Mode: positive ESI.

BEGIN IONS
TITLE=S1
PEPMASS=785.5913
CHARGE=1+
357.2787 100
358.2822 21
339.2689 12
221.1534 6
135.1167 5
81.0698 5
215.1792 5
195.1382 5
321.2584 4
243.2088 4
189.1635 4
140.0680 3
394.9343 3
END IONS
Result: Composition C48H81O8+; not identified further. Likely class: Steroids and steroid derivatives. (p = 0.99). RT 347 s.
Peak assignments: 357.2787 C24H37O2+; 339.2689 C24H35O+; 321.2584 C24H33+; 221.1534 C14H21O2+; 215.1792 C16H23+; 195.1382 C12H19O2+; 135.1167 C10H15+; 81.0698 C6H9+
Structure candidates for C24H40O4 [2M+H]+, most likely first: Deoxycholic acid, CC(CCC(=O)O)C1CCC2C3CCC4CC(O)CCC4(C)C3CC(O)C12C: 30%; none of these: 70%

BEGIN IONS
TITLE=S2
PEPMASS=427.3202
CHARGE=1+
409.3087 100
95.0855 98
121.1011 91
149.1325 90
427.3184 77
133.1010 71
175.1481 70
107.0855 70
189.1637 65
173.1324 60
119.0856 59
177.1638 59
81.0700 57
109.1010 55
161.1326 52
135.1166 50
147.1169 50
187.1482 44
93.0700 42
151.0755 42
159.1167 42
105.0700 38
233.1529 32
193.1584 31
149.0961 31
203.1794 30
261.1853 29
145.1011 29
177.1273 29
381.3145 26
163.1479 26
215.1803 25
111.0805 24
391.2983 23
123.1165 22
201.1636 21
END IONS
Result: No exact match. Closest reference: Obeticholic acid, CCC1C(O)C2C3CCC(C(C)CCC(=O)O)C3(C)CCC2C2(C)CCC(O)CC12 ([M+H-2H2O]+ 385.3101), shifted by +42.0106 (+C2H2O). (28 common, 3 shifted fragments) That gives C28H43O3+. The formula is firmer than the structure. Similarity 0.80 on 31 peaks. RT 349 s.
Peak assignments: 427.3184 precursor; 233.1529 C15H21O2+; 203.1794 C15H23+; 201.1636 C15H21+; 189.1637 C14H21+; 187.1482 C14H19+; 177.1638 C13H21+; 177.1273 C12H17O+; 175.1481 C13H19+; 173.1324 C13H17+; 163.1479 C12H19+; 161.1326 C12H17+; 159.1167 C12H15+; 149.1325 C11H17+; 149.0961 C10H13O+; 147.1169 C11H15+; 145.1011 C11H13+; 135.1166 C10H15+; 133.1010 C10H13+; 123.1165 C9H15+; 121.1011 C9H13+; 119.0856 C9H11+; 109.1010 C8H13+; 107.0855 C8H11+; 105.0700 C8H9+; 95.0855 C7H11+; 93.0700 C7H9+; 81.0700 C6H9+

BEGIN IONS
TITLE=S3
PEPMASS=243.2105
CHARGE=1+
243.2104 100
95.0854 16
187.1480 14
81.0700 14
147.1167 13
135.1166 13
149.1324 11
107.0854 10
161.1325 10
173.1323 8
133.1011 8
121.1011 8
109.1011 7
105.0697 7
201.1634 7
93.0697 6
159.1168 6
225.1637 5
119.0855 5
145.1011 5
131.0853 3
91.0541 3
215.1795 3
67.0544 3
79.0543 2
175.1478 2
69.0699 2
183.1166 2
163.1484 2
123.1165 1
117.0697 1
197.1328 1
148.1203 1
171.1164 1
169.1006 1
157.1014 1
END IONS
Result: Composition C18H27+; not identified further. (p = 1.00). RT 345 s.
Peak assignments: 243.2104 precursor; 215.1795 C16H23+ (C2H4 lost); 201.1634 C15H21+ (C3H6 lost); 187.1480 C14H19+ (C4H8 lost); 175.1478 C13H19+ (C5H8 lost); 173.1323 C13H17+ (C5H10 lost); 171.1164 C13H15+ (C5H12 lost); 163.1484 C12H19+ (C6H8 lost); 161.1325 C12H17+ (C6H10 lost); 159.1168 C12H15+ (C6H12 lost); 157.1014 C12H13+ (C6H14 lost); 149.1324 C11H17+ (C7H10 lost); 147.1167 C11H15+ (C7H12 lost); 145.1011 C11H13+ (C7H14 lost); 135.1166 C10H15+; 133.1011 C10H13+; 131.0853 C10H11+; 123.1165 C9H15+; 121.1011 C9H13+; 119.0855 C9H11+; 117.0697 C9H9+; 109.1011 C8H13+; 107.0854 C8H11+; 105.0697 C8H9+; 95.0854 C7H11+; 93.0697 C7H9+; 91.0541 C7H7+; 81.0700 C6H9+; 79.0543 C6H7+; 69.0699 C5H9+; 67.0544 C5H7+

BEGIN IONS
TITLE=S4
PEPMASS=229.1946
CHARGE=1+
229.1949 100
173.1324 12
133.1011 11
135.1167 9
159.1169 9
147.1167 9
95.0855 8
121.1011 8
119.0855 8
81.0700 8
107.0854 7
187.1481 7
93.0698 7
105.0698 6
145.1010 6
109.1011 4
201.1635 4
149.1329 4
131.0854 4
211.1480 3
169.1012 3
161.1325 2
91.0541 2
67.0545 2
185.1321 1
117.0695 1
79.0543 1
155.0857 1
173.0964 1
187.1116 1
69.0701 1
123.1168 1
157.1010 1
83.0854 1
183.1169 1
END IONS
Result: Composition C17H25+; not identified further. (p = 0.99). RT 346 s.
Peak assignments: 229.1949 precursor; 201.1635 C15H21+ (C2H4 lost); 187.1481 C14H19+ (C3H6 lost); 185.1321 C14H17+ (C3H8 lost); 173.1324 C13H17+ (C4H8 lost); 161.1325 C12H17+ (C5H8 lost); 159.1169 C12H15+ (C5H10 lost); 157.1010 C12H13+ (C5H12 lost); 149.1329 C11H17+ (C6H8 lost); 147.1167 C11H15+ (C6H10 lost); 145.1010 C11H13+ (C6H12 lost); 135.1167 C10H15+ (C7H10 lost); 133.1011 C10H13+ (C7H12 lost); 131.0854 C10H11+ (C7H14 lost); 123.1168 C9H15+; 121.1011 C9H13+; 119.0855 C9H11+; 117.0695 C9H9+; 109.1011 C8H13+; 107.0854 C8H11+; 105.0698 C8H9+; 95.0855 C7H11+; 93.0698 C7H9+; 91.0541 C7H7+; 83.0854 C6H11+; 81.0700 C6H9+; 79.0543 C6H7+; 69.0701 C5H9+; 67.0545 C5H7+

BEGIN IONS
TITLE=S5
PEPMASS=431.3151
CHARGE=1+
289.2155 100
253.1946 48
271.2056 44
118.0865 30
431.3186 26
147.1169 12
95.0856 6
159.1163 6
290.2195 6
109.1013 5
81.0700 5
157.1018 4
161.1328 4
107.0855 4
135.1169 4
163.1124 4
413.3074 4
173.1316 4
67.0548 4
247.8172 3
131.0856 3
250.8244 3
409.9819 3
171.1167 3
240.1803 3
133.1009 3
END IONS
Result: Composition C27H43O4+; not identified further. (p = 1.00). RT 350 s.
Peak assignments: 431.3186 precursor; 289.2155 C19H29O2+; 271.2056 C19H27O+; 253.1946 C19H25+; 161.1328 C12H17+; 159.1163 C12H15+; 157.1018 C12H13+; 147.1169 C11H15+; 109.1013 C8H13+; 107.0855 C8H11+; 95.0856 C7H11+; 81.0700 C6H9+

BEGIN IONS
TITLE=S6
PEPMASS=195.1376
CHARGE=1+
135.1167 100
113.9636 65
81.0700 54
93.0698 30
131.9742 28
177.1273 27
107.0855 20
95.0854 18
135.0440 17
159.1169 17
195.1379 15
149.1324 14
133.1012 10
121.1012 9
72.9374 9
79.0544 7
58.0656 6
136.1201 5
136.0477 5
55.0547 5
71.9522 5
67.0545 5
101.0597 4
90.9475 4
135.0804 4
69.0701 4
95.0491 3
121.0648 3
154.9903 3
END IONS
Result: C12H19O2+; most likely C12H18O2 as [M+H]+. No structure assigned. Likely class: Lactones. (p = 0.96). RT 346 s.
Peak assignments: 195.1379 precursor; 177.1273 C12H17O+ (H2O lost); 159.1169 C12H15+ (2 H2O lost); 149.1324 C11H17+ (CH2O2 lost); 135.1167 C10H15+ (C2H4O2 lost); 133.1012 C10H13+ (C2H6O2 lost); 121.1012 C9H13+ (C3H6O2 lost); 107.0855 C8H11+ (C4H8O2 lost); 101.0597 C5H9O2+ (C7H10 lost); 95.0854 C7H11+; 93.0698 C7H9+; 81.0700 C6H9+; 79.0544 C6H7+; 67.0545 C5H7+; 55.0547 C4H7+

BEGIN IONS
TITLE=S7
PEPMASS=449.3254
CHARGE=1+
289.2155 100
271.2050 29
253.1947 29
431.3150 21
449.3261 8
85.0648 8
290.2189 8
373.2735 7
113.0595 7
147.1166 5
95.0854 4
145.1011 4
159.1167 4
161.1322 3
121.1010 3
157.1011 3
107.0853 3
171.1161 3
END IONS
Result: Composition C27H45O5+; not identified further. (p = 1.00). RT 345 s.
Peak assignments: 449.3261 precursor; 431.3150 C27H43O4+ (H2O lost); 373.2735 C24H37O3+ (C3H8O2 lost); 289.2155 C19H29O2+; 271.2050 C19H27O+; 147.1166 C11H15+; 113.0595 C6H9O2+; 95.0854 C7H11+; 85.0648 C5H9O+

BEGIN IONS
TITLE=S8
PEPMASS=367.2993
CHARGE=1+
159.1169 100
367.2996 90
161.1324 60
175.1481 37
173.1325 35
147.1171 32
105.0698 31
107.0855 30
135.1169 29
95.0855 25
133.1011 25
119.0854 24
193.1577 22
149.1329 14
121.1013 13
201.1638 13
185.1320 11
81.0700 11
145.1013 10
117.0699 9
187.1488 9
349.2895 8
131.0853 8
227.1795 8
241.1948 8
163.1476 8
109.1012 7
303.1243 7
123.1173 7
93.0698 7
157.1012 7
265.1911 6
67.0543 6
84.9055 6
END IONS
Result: Composition C26H39O+; not identified further. (p = 0.94). RT 349 s.
Peak assignments: 367.2996 precursor; 349.2895 C26H37+ (H2O lost); 241.1948 C18H25+; 227.1795 C17H23+; 201.1638 C15H21+; 193.1577 C13H21O+; 187.1488 C14H19+; 185.1320 C14H17+; 175.1481 C13H19+; 173.1325 C13H17+; 163.1476 C12H19+; 161.1324 C12H17+; 159.1169 C12H15+; 157.1012 C12H13+; 149.1329 C11H17+; 147.1171 C11H15+; 145.1013 C11H13+; 135.1169 C10H15+; 133.1011 C10H13+; 131.0853 C10H11+; 123.1173 C9H15+; 121.1013 C9H13+; 119.0854 C9H11+; 117.0699 C9H9+; 109.1012 C8H13+; 107.0855 C8H11+; 105.0698 C8H9+; 95.0855 C7H11+; 93.0698 C7H9+; 81.0700 C6H9+; 67.0543 C5H7+

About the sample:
Organism or sample type: Mus musculus
Mass spectrometer: Q Exactive
Preparation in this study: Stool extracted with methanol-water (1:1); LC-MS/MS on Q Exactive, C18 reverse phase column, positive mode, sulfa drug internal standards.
This injection: extract: methanol-water (1:1); method: C18 reverse phase, positive mode, Q Exactive; latitude and longitude as deposited: 42.06 N, 87.67 W; sleep: ad libitum; strain: C57BL/6N; material: stool; treatment: MV; time: surgery
Data set: ONR Primary - Stool
Accession: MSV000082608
